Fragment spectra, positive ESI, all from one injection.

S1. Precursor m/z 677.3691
237.1013;10.68
309.1593;100.00 "C19H21N2O2+"
337.2993;4.84
387.3805;3.34
535.2608;4.17 "C34H35N2O4+ (loss of C7H14N2O)"
552.2852;3.33
584.3154;12.35 "C40H42NO3+ (loss of CH7N3O2)"
628.3130;3.28
645.3408;3.25
677.3687;61.13 "precursor"
The ion is C41H49N4O5+. (p = 0.96). It comes off at 268 s.

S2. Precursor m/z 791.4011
136.1122;10.66 "C9H14N+"
144.0807;8.86 "C10H10N+"
156.0808;20.20 "C11H10N+"
210.1274;24.50 "C15H16N+"
251.1539;47.24 "C17H19N2+"
263.1544;9.41 "C18H19N2+"
335.1749;25.20 "C21H23N2O2+"
469.2328;13.53 "C26H33N2O6+"
527.2393;11.74 "C28H35N2O8+"
791.4001;100.00 "precursor"
Ion C46H55N4O8+, likely [M+H]+ of C46H54N4O8; structure open. (p = 0.96). It comes off at 308 s.
Chance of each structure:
- CCC1=CC2CC(C(=O)OC)(c3cc4c(cc3OC)N(C)C3C(O)(C(=O)OC)C(OC(C)=O)C5(CC)C=CCN6CCC43C65)C3=Nc4ccccc4C34CCN(C1)C24 as [M+H]+ (in silico), p=13%
- CCC1(O)CN2CCc3c([nH]c4ccccc34)C1C(C=C(C(=O)OC)c1cc3c(cc1OC)N(C)C1C(O)(C(=O)OC)C(OC(C)=O)C4(CC)C=CCN5CCC31C54)C2 as [M+H-H2O]+, p=3%
- not listed, p=84%

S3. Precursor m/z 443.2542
311.1754;4.19 "C19H23N2O2+ (loss of C6H12O3)"
321.1587;13.83
339.1697;100.00 "C20H23N2O3+ (loss of C5H12O2)"
425.2448;11.66 "C25H33N2O4+ (loss of H2O)"
443.2537;44.41 "precursor"
The ion is C25H35N2O5+. (p = 0.98). It comes off at 334 s.

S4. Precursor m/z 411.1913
110.0965;16.85 "C7H12N+"
291.1483;4.47
319.1428;11.42
337.1541;11.43 "C20H21N2O3+ (loss of C3H6O2)"
351.1697;34.55 "C21H23N2O3+ (loss of C2H4O2)"
379.1645;100.00 "C22H23N2O4+ (loss of CH4O)"
411.1906;54.35 "precursor"
Ion C23H27N2O5+, likely [M+H]+ of C23H26N2O5; structure open. (p = 0.98). It comes off at 404 s.

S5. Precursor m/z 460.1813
73.0290;46.00 "C3H5O2+"
85.0289;55.37 "C4H5O2+"
97.0287;49.51 "C5H5O2+"
115.0391;45.00 "C5H7O3+"
127.0390;35.33 "C6H7O3+"
131.0491;36.65 "C9H7O+"
133.0495;62.40 "C5H9O4+"
145.0494;48.85 "C6H9O4+"
149.0596;100.00 "C9H9O2+"
241.0702;12.45 "C11H13O6+"
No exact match. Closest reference: 2-(4-Methoxyphenyl)ethyl 6-O-alpha-L-arabinopyranosyl-beta-D-glucopyranoside, COc1ccc(CCOC2OC(COC3OCC(O)C(O)C3O)C(O)C(O)C2O)cc1 ([M+NH4]+ 464.2126), shifted by -4.0313 (-H4). 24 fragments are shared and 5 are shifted. Formula C20H26O11, [M+NH4]+. The scaffold is a hypothesis. It comes off at 267 s.

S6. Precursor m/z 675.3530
120.0810;12.76 "C8H10N+"
122.0963;10.85 "C8H12N+"
142.1224;19.74 "C8H16NO+"
349.1904;26.39 "C22H25N2O2+"
517.2109;12.16
534.2369;12.07
544.2789;18.13
643.3284;16.38 "C40H43N4O4+ (loss of CH4O)"
658.3256;19.40
675.3546;100.00 "precursor"
The ion is C41H47N4O5+. (p = 0.99). It comes off at 265 s.

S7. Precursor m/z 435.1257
227.0518;5.02
271.0424;5.15 "C9H12NaO8+ (loss of C10H12O2)"
337.1902;4.32
349.1257;10.47 "C16H22NaO7+ (loss of C3H2O3)"
373.1240;1.88
391.1356;61.13 "C18H24NaO8+ (loss of CO2)"
391.1864;2.94
435.1255;100.00 "precursor"
Ion C19H24NaO10+, likely [M+Na]+ of C19H24O10; structure open. (p = 0.97). It comes off at 328 s.
Chance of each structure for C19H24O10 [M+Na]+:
- C=CCc1ccc(OC2OC(COC(=O)CC(=O)O)C(O)C(O)C2O)c(OC)c1, p=45%
- not listed, p=55%

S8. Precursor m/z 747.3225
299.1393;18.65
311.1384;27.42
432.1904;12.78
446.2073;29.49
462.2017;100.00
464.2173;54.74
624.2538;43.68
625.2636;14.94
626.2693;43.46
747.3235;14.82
No annotation. It comes off at 274 s.

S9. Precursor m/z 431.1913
95.0494;16.42 "C6H7O+"
107.0492;35.52 "C7H7O+"
109.0285;15.27 "C6H5O2+"
125.0232;13.65 "C6H5O3+"
149.0595;21.73 "C9H9O2+"
151.0388;100.00 "C8H7O3+"
177.0545;87.45 "C10H9O3+"
195.0649;86.87 "C10H11O4+"
207.1015;27.88 "C12H15O3+"
251.1279;16.17 "C14H19O4+ (loss of C6H12O6)"
Ion C20H31O10+, likely [M+H]+ of C20H30O10; structure open. (p = 0.96). It comes off at 324 s.
Chance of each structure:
- C=CC1C(OC2OC(CO)C(O)C(O)C2O)OC=C(C(=O)OCCCC)C1CC=O as [M+H]+, p=48%
- C=CC1C(OC2OC(CO)C(O)C(O)C2O)OC=C2C(=O)OC(OCCCC)CC21 as [M+H]+, p=13%
- C=CC1C(OC2OC(CO)C(O)C(O)C2O)OC=C(C(=O)OCCCC)C1CC(O)O as [M+H-H2O]+, p=8%
- not listed, p=31%

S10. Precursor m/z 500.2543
144.0810;5.54 "C10H10N+"
170.0959;17.38 "C12H12N+"
171.0916;4.96 "C11H11N2+"
249.1379;5.01 "C17H17N2+"
251.1540;100.00 "C17H19N2+"
314.1386;17.60 "C18H20NO4+ (loss of C12H14N2)"
335.1744;23.24
424.2381;6.60 "C28H30N3O+ (loss of C2H4O3)"
468.2281;13.11 "C29H30N3O3+ (loss of CH4O)"
500.2537;39.06 "precursor"
The ion is C30H34N3O4+. (p = 0.97). It comes off at 361 s.

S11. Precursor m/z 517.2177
144.0806;20.24 "C10H10N+"
268.0963;10.00 "C16H14NO3+"
269.1041;9.17
308.1276;13.85 "C19H18NO3+"
320.1276;21.96 "C20H18NO3+ (loss of C6H15NO6)"
326.1381;17.86 "C19H20NO4+ (loss of C7H13NO5)"
338.1380;31.32 "C20H20NO4+ (loss of C6H13NO5)"
355.1646;8.52 "C20H23N2O4+ (loss of C6H10O5)"
500.1908;100.00 "C26H30NO9+ (loss of NH3)"
517.2174;25.29 "precursor"
The ion is C26H33N2O9+. (p = 0.99). It comes off at 253 s.

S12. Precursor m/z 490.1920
85.0289;100.00 "C4H5O2+"
91.0394;10.82 "C3H7O3+"
97.0288;24.07 "C5H5O2+"
109.0282;4.70 "C6H5O2+"
127.0388;43.85 "C6H7O3+"
131.0492;22.40 "C9H7O+"
145.0495;84.91 "C6H9O4+"
149.0594;77.59 "C9H9O2+"
163.0603;15.34 "C6H11O5+"
393.4221;4.24
Level 3: related to the [M+NH4]+ ion of Glucopyranoside, 2-hydroxy-4-(2-propen-1-yl)phenyl 6-O-beta-D-glucopyranosyl-, CC=Cc1ccc(OC2OC(COC3OC(CO)C(O)C(O)C3O)C(O)C(O)C2O)c(O)c1, with -H2 (-2.0157 Da). 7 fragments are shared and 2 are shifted. That gives C21H28O12 ([M+NH4]+). The formula is firmer than the structure. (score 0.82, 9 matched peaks). It comes off at 258 s.

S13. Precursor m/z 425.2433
166.0861;4.64 "C9H12NO2+"
170.0962;13.57 "C12H12N+"
263.1537;15.76 "C18H19N2+ (loss of C7H14O4)"
280.1330;11.89 "C18H18NO2+ (loss of C7H15NO2)"
291.1486;9.97 "C19H19N2O+ (loss of C6H14O3)"
294.1483;27.91 "C19H20NO2+ (loss of C6H13NO2)"
306.1477;3.45
323.1748;83.01 "C20H23N2O2+ (loss of C5H10O2)"
351.1700;6.86 "C21H23N2O3+ (loss of C4H10O)"
425.2427;100.00 "precursor"
Ion C25H33N2O4+, likely [M+H]+ of C25H32N2O4; structure open. (p = 0.81). It comes off at 357 s.

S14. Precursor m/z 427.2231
158.0963;76.76 "C11H12N+"
246.1331;2.44
307.1781;2.91
338.1592;3.25
349.1920;4.03 "C22H25N2O2+ (loss of C2H6O3)"
367.2011;74.46 "C22H27N2O3+ (loss of C2H4O2)"
403.2133;2.52
409.2112;5.11
427.2223;100.00 "precursor"
Ion C24H31N2O5+, likely [M+H]+ of C24H30N2O5; structure open. Likely class: Plumeran-type alkaloids. (p = 0.98). It comes off at 325 s.
Chance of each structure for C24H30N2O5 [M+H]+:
- Vindorosine, CCC12C=CCN3CCC4(c5ccccc5N(C)C4C(O)(C(=O)OC)C1OC(C)=O)C32, p=45%
- CCC12CCCN3CCC45c6ccccc6N(C)C4C(C(=O)OC)(OC315)C2OC(C)=O, p=12%
- CCC1=CCN2CCC34c5ccccc5N(C)C3C(O)(C(=O)OC)C(OC(C)=O)C1C24, p=10%
- CCC12C=CCN3CCC4(c5ccc(C)cc5NC4C(O)(C(=O)OC)C1OC(C)=O)C32, p=7%
- CCC12CC3(C)OC(C(=O)OC)(C1OC(C)=O)C1N(C)c4ccccc4C14CCN3C24, p=3%
- not listed, p=23%

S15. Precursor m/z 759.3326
165.0540;3.48
237.1020;3.30
264.1227;3.27
311.1749;4.75 "C19H23N2O2+"
321.1600;12.35 "C20H21N2O2+"
339.1698;100.00 "C20H23N2O3+"
371.1988;3.26
741.3201;6.34 "C41H47FN4O6P+ (loss of H2O)"
759.3322;23.99 "precursor"
Best formula C41H48FN4O7P as [M+H]+; not identified further. It comes off at 309 s.

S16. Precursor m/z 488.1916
85.0289;26.81 "C4H5O2+"
127.0393;12.12 "C6H7O3+"
144.0807;100.00 "C10H10N+"
238.0870;13.39 "C15H12NO2+"
264.1382;29.81 "C18H18NO+"
280.1325;19.12 "C18H18NO2+"
282.1484;17.86 "C18H20NO2+"
290.1167;17.68
308.1276;82.42 "C19H18NO3+ (loss of C6H12O6)"
326.1382;56.79 "C19H20NO4+ (loss of C6H10O5)"
Ion C25H30NO9+, likely [M+H]+ of C25H29NO9; structure open. (p = 0.96). It comes off at 255 s.

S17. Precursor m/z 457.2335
162.0912;3.32 "C10H12NO+"
188.1068;94.48 "C12H14NO+"
222.1122;3.92 "C12H16NO3+"
337.1905;3.38 "C21H25N2O2+ (loss of C4H8O4)"
365.1851;2.94
397.2117;71.78 "C23H29N2O4+ (loss of C2H4O2)"
439.2226;5.05 "C25H31N2O5+ (loss of H2O)"
457.2327;100.00 "precursor"
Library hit: Vindoline; C25H32N2O6; [M+H]+; COC(=O)C1(O)C(OC(C)=O)C2(CC)C=CCN3CCC4(c5ccc(OC)cc5N(C)C14)C32. It comes off at 324 s.

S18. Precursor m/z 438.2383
72.0814;2.44
147.0439;28.98 "C9H7O2+"
204.1016;78.03 "C12H14NO2+"
218.1172;11.65 "C13H16NO2+"
274.1910;4.10 "C16H24N3O+ (loss of C9H8O3)"
275.1749;7.03 "C16H23N2O2+ (loss of C9H9NO2)"
292.2014;46.56 "C16H26N3O2+ (loss of C9H6O2)"
420.2275;2.77
421.2115;34.30 "C25H29N2O4+ (loss of NH3)"
438.2382;100.00 "precursor"
The ion is C25H32N3O4+. (p = 1.00). It comes off at 261 s.

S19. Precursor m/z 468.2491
147.0438;10.91 "C9H7O2+"
177.0543;35.77 "C10H9O3+"
204.1019;4.01 "C12H14NO2+"
218.1172;10.13 "C13H16NO2+"
234.1120;67.87 "C13H16NO3+"
292.2014;40.16 "C16H26N3O2+ (loss of C10H8O3)"
305.1858;4.53 "C17H25N2O3+ (loss of C9H9NO2)"
322.2118;12.36
451.2219;31.08 "C26H31N2O5+ (loss of NH3)"
468.2486;100.00 "precursor"
The ion is C26H34N3O5+. (p = 1.00). It comes off at 264 s.

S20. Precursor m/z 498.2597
145.0279;4.17 "C9H5O2+"
177.0544;60.89 "C10H9O3+"
234.1122;66.80 "C13H16NO3+"
248.1277;11.63 "C14H18NO3+"
304.2022;5.47 "C17H26N3O2+ (loss of C10H10O4)"
305.1854;7.70 "C17H25N2O3+ (loss of C10H11NO3)"
322.2120;54.20 "C17H28N3O3+ (loss of C10H8O3)"
480.2500;3.01 "C27H34N3O5+ (loss of H2O)"
481.2325;30.15 "C27H33N2O6+ (loss of NH3)"
498.2592;100.00 "precursor"
The ion is C27H36N3O6+. (p = 1.00). It comes off at 266 s.

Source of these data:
Source: Catharanthus
MS platform: Orbitrap Fusion
Run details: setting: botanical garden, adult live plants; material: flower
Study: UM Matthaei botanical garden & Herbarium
